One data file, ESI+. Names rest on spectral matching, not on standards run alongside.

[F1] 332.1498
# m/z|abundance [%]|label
95.0831|9|
105.0316|7|
123.1198|4|
149.0591|100|C9H9O2+
150.0612|16|
151.0961|5|C6H15O4+
239.2375|7|
313.2703|17|
314.2780|4|
315.1230|5|C18H19O5+ (loss of NH3)
Annotation?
Ion formula C18H22NO5+; adduct and structure open. Confidence 0.96. It comes off at 434 s.

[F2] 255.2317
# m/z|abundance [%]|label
83.0839|10|
95.0859|18|C7H11+
97.0644|15|C6H9O+
97.1008|22|C7H13+
99.1160|13|C7H15+
107.0839|13|
111.0763|16|
111.1218|8|
112.0834|7|
115.0755|12|C6H11O2+
121.1002|11|C9H13+
123.1145|14|
125.0955|33|C8H13O+
129.0923|14|
135.1153|25|C10H15+
137.1365|10|
139.1110|20|C9H15O+
139.1476|11|C10H19+
143.1065|11|C8H15O2+
149.1322|22|
153.1288|19|
157.1152|14|
163.1469|20|
164.1507|17|
167.1425|13|C11H19O+ (loss of C5H12O)
177.1643|9|
177.1979|8|
185.1558|10|
199.1661|10|
219.2114|66|
219.2541|9|
220.2153|10|
221.1235|8|
237.2211|100|C16H29O+ (loss of H2O)
238.2244|16|
255.2339|30|precursor
Which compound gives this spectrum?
Ion formula C16H31O2+; adduct and structure open. Confidence 1.00. It comes off at 435 s.

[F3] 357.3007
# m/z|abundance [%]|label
93.0703|6|C7H9+
95.0834|8|
97.1010|7|C7H13+
105.0322|9|
107.0864|8|
109.1023|17|
111.0777|5|
111.1150|6|
112.1172|5|
121.1000|22|C9H13+
122.1042|6|
135.1158|23|C10H15+
139.1120|7|C9H15O+
149.1319|9|C11H17+
151.1481|5|C11H19+
157.1184|4|
163.0746|26|
163.1487|5|
165.1643|7|
177.1643|6|
191.1819|5|
247.2424|35|C18H31+
265.2528|100|C18H33O+ (loss of C3H8O3)
265.2998|4|
266.2558|13|
283.2650|10|
339.2896|53|C21H39O3+ (loss of H2O)
340.2930|17|
355.2830|12|
357.2996|22|precursor
What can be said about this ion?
Tentative: MG 18:1 (C21H40O4, [M+H]+). (monoacylglycerol). It comes off at 446 s.

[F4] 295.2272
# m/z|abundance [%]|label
81.0673|15|
91.0511|9|
93.0677|18|
95.0845|15|C7H11+
97.0998|9|C7H13+
99.0793|19|C6H11O+
105.0661|9|
107.0843|20|C8H11+
109.1010|38|C8H13+
121.1009|7|C9H13+
123.1150|10|
125.0953|9|C8H13O+
127.1076|7|
133.1029|13|
135.1154|10|C10H15+
147.1116|11|
149.1295|11|
151.1105|11|C10H15O+
157.0896|7|
161.1304|9|
163.1117|12|C11H15O+
164.1126|8|
165.1304|10|
171.1046|8|
175.1487|9|
177.1303|8|
179.1422|13|C12H19O+
189.1128|19|
195.1366|11|C12H19O2+
259.2055|18|C18H27O+ (loss of 2 H2O)
261.2214|22|
277.2163|100|C18H29O2+ (loss of H2O)
278.2178|34|
279.2311|60|
293.2098|7|
295.2268|43|precursor
Best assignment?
Ion formula C18H31O3+; adduct and structure open. Confidence 1.00. It comes off at 323 s.

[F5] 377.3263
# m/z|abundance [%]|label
85.0995|22|
89.0589|20|
99.1151|12|
107.0683|6|
111.1158|4|C8H15+
113.1314|9|C8H17+
127.1457|5|
133.0845|21|
134.0895|5|
151.0956|6|C6H15O4+
177.1118|7|
195.1225|100|C8H19O5+
196.1251|13|
271.2630|6|C17H35O2+
377.3262|69|precursor
Identity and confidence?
Likely formula C21H44O5 ([M+H]+, ion C21H45O5+). Likely class: Organooxygen compounds. Confidence 0.95. It comes off at 402 s.
Structure candidates for C21H44O5 [M+H]+, most likely first: 2-[2-[2-(2-tridecoxyethoxy)ethoxy]ethoxy]ethanol, CCCCCCCCCCCCCOCCOCCOCCOCCO: 0.43; 2-[2-[2-[2-(11-methyldodecoxy)ethoxy]ethoxy]ethoxy]ethanol, CC(C)CCCCCCCCCCOCCOCCOCCOCCO: 0.05; not listed: 0.52

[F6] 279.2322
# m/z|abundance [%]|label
81.0688|20|C6H9+
83.0828|4|
93.0689|5|C7H9+
95.0845|47|C7H11+
96.0881|4|
97.0993|3|
107.0830|8|
109.1002|20|C8H13+
121.0986|5|
123.0786|4|
123.1158|21|C9H15+
133.1013|3|C10H13+
135.1178|6|
137.1316|15|C10H17+
145.0986|3|
147.1160|5|C11H15+
149.0959|3|C10H13O+
149.1316|7|C11H17+
151.1464|3|
159.1155|6|
161.1315|4|C12H17+
163.1494|3|
165.1292|4|
165.1606|3|
173.1318|8|
177.1679|4|
181.1231|4|
187.1484|5|
195.1382|6|C12H19O2+ (loss of C6H12)
209.1531|7|C13H21O2+ (loss of C5H10)
219.2130|3|
223.1692|6|C14H23O2+ (loss of C4H8)
224.1705|3|
243.2124|3|
261.2216|6|C18H29O+ (loss of H2O)
279.2325|100|precursor
What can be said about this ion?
Ion formula C18H31O2+; adduct and structure open. Likely class: Fatty Acyls. Confidence 1.00. It comes off at 358 s.

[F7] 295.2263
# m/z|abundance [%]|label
93.0688|8|C7H9+
95.0501|12|
95.0871|5|
98.9833|5|
99.0797|8|C6H11O+
105.0753|6|
109.1066|5|
119.0838|9|
123.1179|5|
135.1158|8|C10H15+
147.1169|8|C11H15+
151.1129|18|
153.1235|5|
161.1356|6|
163.1080|8|
164.1495|5|
169.1234|6|
173.1384|5|
176.1436|5|
179.1028|6|
179.1430|15|C12H19O+
185.1367|6|
199.1616|5|
203.1763|7|
205.1304|6|
207.1372|5|C13H19O2+ (loss of C5H12O)
209.1471|7|
231.2095|18|C17H27+ (loss of CH2O2 + H2O)
237.2173|6|
241.1430|5|
241.1922|7|
259.2050|9|C18H27O+ (loss of 2 H2O)
277.2165|100|C18H29O2+ (loss of H2O)
278.2208|25|
279.2305|6|
295.2248|14|precursor
What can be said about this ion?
Ion formula C18H31O3+; adduct and structure open. Confidence 1.00. It comes off at 375 s.

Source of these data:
Organism or sample type: Homo sapiens
Mass spectrometer: maXis
Preparation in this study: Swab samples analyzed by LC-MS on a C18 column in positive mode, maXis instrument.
Material: skin swab, nose
Method: C18 column, positive mode, maXis
Dataset: Surferbiome London
Repository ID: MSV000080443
